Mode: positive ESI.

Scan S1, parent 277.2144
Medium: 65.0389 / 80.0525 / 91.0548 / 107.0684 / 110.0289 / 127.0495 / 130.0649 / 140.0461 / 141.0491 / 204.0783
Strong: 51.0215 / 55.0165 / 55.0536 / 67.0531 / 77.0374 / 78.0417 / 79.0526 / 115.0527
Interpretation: Ion formula C18H29O2+; adduct and structure open. It comes off at 105 s.
Annotated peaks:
  m/z 115.0527 C9H7+
  m/z 91.0548 C7H7+
  m/z 79.0526 C6H7+
  m/z 77.0374 C6H5+
  m/z 67.0531 C5H7+
  m/z 65.0389 C5H5+
  m/z 55.0536 C4H7+
  m/z 55.0165 C3H3O+
  m/z 51.0215 C4H3+

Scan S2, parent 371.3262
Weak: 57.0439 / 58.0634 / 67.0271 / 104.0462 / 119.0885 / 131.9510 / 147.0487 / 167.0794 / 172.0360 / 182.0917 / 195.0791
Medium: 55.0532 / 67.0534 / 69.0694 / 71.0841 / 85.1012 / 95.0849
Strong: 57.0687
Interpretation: Ion formula C21H43N2O3+; adduct and structure open. It comes off at 141 s.
Annotated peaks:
  m/z 95.0849 C7H11+
  m/z 85.1012 C6H13+
  m/z 71.0841 C5H11+
  m/z 69.0694 C5H9+
  m/z 67.0534 C5H7+
  m/z 57.0687 C4H9+
  m/z 55.0532 C4H7+

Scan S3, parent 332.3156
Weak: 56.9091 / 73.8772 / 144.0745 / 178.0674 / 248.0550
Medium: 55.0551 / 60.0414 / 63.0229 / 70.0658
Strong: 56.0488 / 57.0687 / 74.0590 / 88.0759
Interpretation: Ion formula C19H42NO3+; adduct and structure open. Likely class: Organonitrogen compounds. It comes off at 145 s.
Structure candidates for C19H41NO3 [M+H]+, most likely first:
  CCCCCCCCCCCCCCC[N+]([O-])(CCO)CCO (in silico): 0.13
  2-[3-dodecoxypropyl(2-hydroxyethyl)amino]ethanol, CCCCCCCCCCCCOCCCN(CCO)CCO: 0.04
  CCCCCCCCCCCCCCOCN(CCO)CCO (in silico): 0.03
  other: 0.80
Annotated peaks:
  m/z 88.0759 C4H10NO+
  m/z 74.0590 C3H8NO+
  m/z 70.0658 C4H8N+
  m/z 63.0229 C5H3+
  m/z 57.0687 C4H9+
  m/z 56.0488 C3H6N+
  m/z 55.0551 C4H7+

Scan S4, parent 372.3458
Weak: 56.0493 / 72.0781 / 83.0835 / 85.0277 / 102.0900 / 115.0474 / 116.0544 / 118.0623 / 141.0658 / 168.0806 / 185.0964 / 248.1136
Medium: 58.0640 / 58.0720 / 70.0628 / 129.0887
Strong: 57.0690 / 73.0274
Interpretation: Ion formula C22H46NO3+; adduct and structure open. Likely class: Fatty Acyls. It comes off at 157 s.
Annotated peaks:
  m/z 73.0274 C3H5O2+
  m/z 58.0640 C3H8N+
  m/z 57.0690 C4H9+

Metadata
Organism or sample type: Antarctic bacteria
Instrument: Agilent QTOF
Sample metadata: medium: IMA
Dataset: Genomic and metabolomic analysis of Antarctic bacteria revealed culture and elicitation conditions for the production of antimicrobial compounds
